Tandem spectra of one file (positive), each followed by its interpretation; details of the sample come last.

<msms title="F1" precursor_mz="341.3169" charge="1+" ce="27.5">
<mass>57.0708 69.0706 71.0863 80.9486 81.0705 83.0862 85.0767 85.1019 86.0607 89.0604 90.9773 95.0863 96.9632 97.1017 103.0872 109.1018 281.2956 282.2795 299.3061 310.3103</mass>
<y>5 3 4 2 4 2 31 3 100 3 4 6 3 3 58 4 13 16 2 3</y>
<assignment>"C4H9+" "" "" "" "" "" "C4H9N2+" "" "C4H8NO+" "" "" "C7H11+" "" "" "C4H11N2O+" "C8H13+" "C18H37N2+" "C18H36NO+" "" ""</assignment>
</msms>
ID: C20H41N2O2+; most likely C20H40N2O2 as [M+H]+. No structure assigned. Observed at 4.0 min.
Ranked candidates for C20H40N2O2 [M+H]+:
- CCCCCCCCCCCCCCCC(=O)NCCNC(C)=O (in silico): 0.20
- not listed: 0.80

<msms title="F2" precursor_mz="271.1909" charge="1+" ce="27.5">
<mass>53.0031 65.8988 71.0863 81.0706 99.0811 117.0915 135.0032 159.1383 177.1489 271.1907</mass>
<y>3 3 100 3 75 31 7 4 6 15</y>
<assignment>"" "" "C5H11+" "" "C6H11O+" "C6H13O2+" "" "C9H19O2+" "C9H21O3+" "C15H27O4+ precursor"</assignment>
</msms>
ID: Composition C15H27O4+; not identified further. Observed at 4.0 min.
Ranked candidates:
- 2,3-dihexanoyl-glycerol, CCCCCC(=O)OCC(CO)OC(=O)CCCCC as [M+H-H2O]+: 0.12
- 3-hexanoyloxyprop-2-enyl hexanoate, CCCCCC(=O)OC=CCOC(=O)CCCCC as [M+H]+: 0.09
- not listed: 0.79

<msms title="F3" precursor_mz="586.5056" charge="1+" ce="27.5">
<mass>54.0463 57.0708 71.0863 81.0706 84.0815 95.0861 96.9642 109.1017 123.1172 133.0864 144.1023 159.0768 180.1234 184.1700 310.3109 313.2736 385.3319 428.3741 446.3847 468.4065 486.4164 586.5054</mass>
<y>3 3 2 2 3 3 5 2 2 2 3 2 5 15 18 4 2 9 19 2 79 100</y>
<assignment>"" "" "" "" "" "" "" "" "" "" "C7H14NO2+" "" "C7H18NO4+" "C11H22NO+" "C20H40NO+" "" "" "C25H50NO4+" "C25H52NO5+" "" "C28H56NO5+" "C34H68NO6+ precursor"</assignment>
</msms>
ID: Composition C34H68NO6+; not identified further. Observed at 4.4 min.

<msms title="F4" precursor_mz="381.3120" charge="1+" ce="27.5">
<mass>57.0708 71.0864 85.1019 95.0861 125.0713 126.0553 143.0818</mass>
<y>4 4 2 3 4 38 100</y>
<assignment>"" "" "" "" "" "C6H8NO2+" "C6H11N2O2+"</assignment>
</msms>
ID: C22H41N2O3+; most likely C22H40N2O3 as [M+H]+. No structure assigned. Observed at 3.9 min.
Ranked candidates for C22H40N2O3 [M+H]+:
- CCCCCCCCCCCCCCCC(=O)NCCN1C(=O)CCC1=O (in silico): 0.22
- not listed: 0.78

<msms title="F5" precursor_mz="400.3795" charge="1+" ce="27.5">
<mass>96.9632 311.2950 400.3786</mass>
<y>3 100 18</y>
<assignment>"" "C20H39O2+" "C24H50NO3+ precursor"</assignment>
</msms>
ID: Composition C24H50NO3+; not identified further. Observed at 4.2 min.

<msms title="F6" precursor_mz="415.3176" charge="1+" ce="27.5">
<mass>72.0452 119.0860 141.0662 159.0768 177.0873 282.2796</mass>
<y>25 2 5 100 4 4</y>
<assignment>"C3H6NO+" "" "C6H9N2O2+" "C6H11N2O3+" "" ""</assignment>
</msms>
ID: Ion C22H43N2O5+; neutral C22H42N2O5, RDBE 3; structure open. Observed at 4.5 min.

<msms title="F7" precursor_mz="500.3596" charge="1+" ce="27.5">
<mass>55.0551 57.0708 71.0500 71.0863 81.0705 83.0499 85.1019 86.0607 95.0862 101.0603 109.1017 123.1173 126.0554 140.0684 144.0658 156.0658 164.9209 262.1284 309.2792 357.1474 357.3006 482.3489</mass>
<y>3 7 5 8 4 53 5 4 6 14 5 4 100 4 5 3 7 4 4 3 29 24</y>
<assignment>"" "C4H9+" "C4H7O+" "C5H11+" "C6H9+" "C5H7O+" "C6H13+" "" "C7H11+" "C5H9O2+" "C8H13+" "C9H15+" "C6H8NO2+" "" "C6H10NO3+" "" "" "" "C20H37O2+" "" "C21H41O4+" "C27H48NO6+"</assignment>
</msms>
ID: Best ion formula, uncertain: C27H50NO7+. This ion alone may not settle the call. Observed at 4.3 min.

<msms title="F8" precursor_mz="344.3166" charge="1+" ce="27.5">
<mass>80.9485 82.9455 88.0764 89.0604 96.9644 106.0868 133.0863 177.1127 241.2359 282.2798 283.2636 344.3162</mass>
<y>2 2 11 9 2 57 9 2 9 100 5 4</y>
<assignment>"" "" "C4H10NO+" "" "" "C4H12NO2+" "" "" "" "C18H36NO+" "C18H35O2+" "C20H42NO3+ precursor"</assignment>
</msms>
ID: C20H42NO3+; most likely C20H41NO3 as [M+H]+. No structure assigned. Class: Fatty Acyls. Observed at 4.0 min.
Ranked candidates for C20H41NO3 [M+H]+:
- N-[2-(2-hydroxyethoxy)ethyl]hexadecanamide, CCCCCCCCCCCCCCCC(=O)NCCOCCO: 0.47
- not listed: 0.53

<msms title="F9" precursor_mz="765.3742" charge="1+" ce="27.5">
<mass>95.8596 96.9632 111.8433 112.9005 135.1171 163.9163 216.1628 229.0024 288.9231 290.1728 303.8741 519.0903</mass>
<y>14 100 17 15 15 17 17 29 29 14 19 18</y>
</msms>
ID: No confident match or formula. Observed at 4.1 min.

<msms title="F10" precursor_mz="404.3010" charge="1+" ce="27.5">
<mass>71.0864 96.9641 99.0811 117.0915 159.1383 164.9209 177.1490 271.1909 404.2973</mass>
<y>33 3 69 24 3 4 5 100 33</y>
<assignment>"C5H11+" "" "C6H11O+" "C6H13O2+" "" "" "C9H21O3+" "C15H27O4+" ""</assignment>
</msms>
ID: Composition C21H42NO6+; not identified further. Observed at 4.1 min.

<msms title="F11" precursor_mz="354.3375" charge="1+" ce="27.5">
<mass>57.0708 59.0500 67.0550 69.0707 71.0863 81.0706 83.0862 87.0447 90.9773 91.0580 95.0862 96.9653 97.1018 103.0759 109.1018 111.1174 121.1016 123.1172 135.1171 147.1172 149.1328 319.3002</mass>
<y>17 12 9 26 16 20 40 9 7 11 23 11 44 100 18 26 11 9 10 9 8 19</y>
<assignment>"C4H9+" "C3H7O+" "C5H7+" "C5H9+" "C5H11+" "C6H9+" "C6H11+" "C4H7O2+" "" "" "C7H11+" "" "C7H13+" "C5H11O2+" "C8H13+" "C8H15+" "C9H13+" "C9H15+" "C10H15+" "C11H15+" "C11H17+" "C22H39O+"</assignment>
</msms>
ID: Composition C22H44NO2+; not identified further. Observed at 4.4 min.

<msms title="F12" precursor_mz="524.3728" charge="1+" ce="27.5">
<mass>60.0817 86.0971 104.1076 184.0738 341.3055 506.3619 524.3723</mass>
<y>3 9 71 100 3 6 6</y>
<assignment>"" "C5H12N+" "C5H14NO+" "C5H15NO4P+" "" "C26H53NO6P+" "C26H55NO7P+ precursor"</assignment>
</msms>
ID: Fragments are those of a lysophosphatidylcholine. Mass fits LPC 18:0, C26H54NO7P, as [M+H]+. Branching and the place of the chain on the backbone are not determined. Observed at 4.5 min.

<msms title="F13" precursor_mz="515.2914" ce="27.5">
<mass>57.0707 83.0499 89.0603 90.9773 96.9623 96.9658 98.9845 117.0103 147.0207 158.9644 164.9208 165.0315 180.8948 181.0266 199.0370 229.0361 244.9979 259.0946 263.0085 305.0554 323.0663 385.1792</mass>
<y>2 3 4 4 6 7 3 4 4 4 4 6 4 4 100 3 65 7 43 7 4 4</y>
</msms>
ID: Unknown. Observed at 4.5 min.

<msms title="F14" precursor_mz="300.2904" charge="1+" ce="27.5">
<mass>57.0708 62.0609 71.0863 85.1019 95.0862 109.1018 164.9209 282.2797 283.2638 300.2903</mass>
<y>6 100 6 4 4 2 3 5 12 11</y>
<assignment>"C4H9+" "C2H8NO+" "C5H11+" "C6H13+" "C7H11+" "C8H13+" "" "C18H36NO+" "C18H35O2+" "C18H38NO2+ precursor"</assignment>
</msms>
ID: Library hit: Palmitoylethanolamide; C18H37NO2; [M+H]+; CCCCCCCCCCCCCCCC(=O)NCCO. In shorthand, NAE 16:0. Chain, branch and double-bond positions are not determined. Observed at 4.1 min.

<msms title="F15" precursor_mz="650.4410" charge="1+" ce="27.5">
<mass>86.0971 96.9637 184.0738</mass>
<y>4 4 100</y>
<assignment>"C5H12N+" "" "C5H15NO4P+"</assignment>
</msms>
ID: Composition C33H65NO9P+; not identified further. Class: Glycerophospholipids. Observed at 4.2 min.

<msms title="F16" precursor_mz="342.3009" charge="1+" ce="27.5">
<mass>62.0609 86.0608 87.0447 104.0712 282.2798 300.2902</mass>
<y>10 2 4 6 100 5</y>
<assignment>"C2H8NO+" "" "C4H7O2+" "C4H10NO2+" "C18H36NO+" "C18H38NO2+"</assignment>
</msms>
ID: C20H40NO3+; most likely C20H39NO3 as [M+H]+. No structure assigned. Observed at 4.5 min.

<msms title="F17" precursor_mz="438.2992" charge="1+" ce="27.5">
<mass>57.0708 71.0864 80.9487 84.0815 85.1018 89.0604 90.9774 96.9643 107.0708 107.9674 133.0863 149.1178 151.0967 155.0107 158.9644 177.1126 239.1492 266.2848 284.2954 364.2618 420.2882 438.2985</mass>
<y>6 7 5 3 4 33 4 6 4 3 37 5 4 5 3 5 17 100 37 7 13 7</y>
<assignment>"" "" "" "" "C6H13+" "" "" "" "" "" "" "" "" "" "" "" "" "C18H36N+" "C18H38NO+" "" "" "C21H45NO6P+ precursor"</assignment>
</msms>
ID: Tentative: LPE O-16:1 (C21H44NO6P, [M+H]+). Observed at 3.9 min.

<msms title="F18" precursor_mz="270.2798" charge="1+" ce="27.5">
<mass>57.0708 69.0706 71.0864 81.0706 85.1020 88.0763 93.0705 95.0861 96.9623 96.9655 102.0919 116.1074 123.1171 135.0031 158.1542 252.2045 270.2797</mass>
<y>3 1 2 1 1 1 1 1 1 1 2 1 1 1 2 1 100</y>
<assignment>"C4H9+" "C5H9+" "C5H11+" "C6H9+" "C6H13+" "C4H10NO+" "C7H9+" "C7H11+" "" "" "C5H12NO+" "C6H14NO+" "C9H15+" "" "C9H20NO+" "" "C17H36NO+ precursor"</assignment>
</msms>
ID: C17H36NO+; most likely C17H35NO as [M+H]+. No structure assigned. Observed at 4.6 min.
Ranked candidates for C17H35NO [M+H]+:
- Heptadecanamide, CCCCCCCCCCCCCCCCC(N)=O: 0.09
- 7-methyl-N-octyloctanamide, CCCCCCCCNC(=O)CCCCCC(C)C: 0.07
- N-octylnonanamide, CCCCCCCCNC(=O)CCCCCCCC: 0.03
- not listed: 0.81

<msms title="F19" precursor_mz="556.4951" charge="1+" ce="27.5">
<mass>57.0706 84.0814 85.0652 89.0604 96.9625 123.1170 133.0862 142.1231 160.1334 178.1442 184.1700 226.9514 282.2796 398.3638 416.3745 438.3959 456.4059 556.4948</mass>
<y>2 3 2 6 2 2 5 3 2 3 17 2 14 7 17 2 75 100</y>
<assignment>"" "C5H10N+" "" "" "" "" "" "C8H16NO+" "" "" "C11H22NO+" "" "C18H36NO+" "C24H48NO3+" "C24H50NO4+" "" "C27H54NO4+" "C33H66NO5+ precursor"</assignment>
</msms>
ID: Best ion formula, uncertain: C33H66NO5+. Observed at 4.2 min.

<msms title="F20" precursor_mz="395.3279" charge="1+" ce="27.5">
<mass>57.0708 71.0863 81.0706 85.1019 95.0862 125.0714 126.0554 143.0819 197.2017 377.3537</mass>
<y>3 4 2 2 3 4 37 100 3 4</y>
<assignment>"" "" "" "" "" "" "C6H8NO2+" "C6H11N2O2+" "" ""</assignment>
</msms>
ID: C23H43N2O3+ fits the precursor and fragments; [M+H]+ of C23H42N2O3. Structure not assigned. Observed at 4.6 min.

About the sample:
Organism or sample type: Homo sapiens
MS platform: Thermo Q Exactive Orbitrap
Extract: acetonitrile phase (polar lipids)
Material: adipose tissue
Clinical group: healthy
Sample: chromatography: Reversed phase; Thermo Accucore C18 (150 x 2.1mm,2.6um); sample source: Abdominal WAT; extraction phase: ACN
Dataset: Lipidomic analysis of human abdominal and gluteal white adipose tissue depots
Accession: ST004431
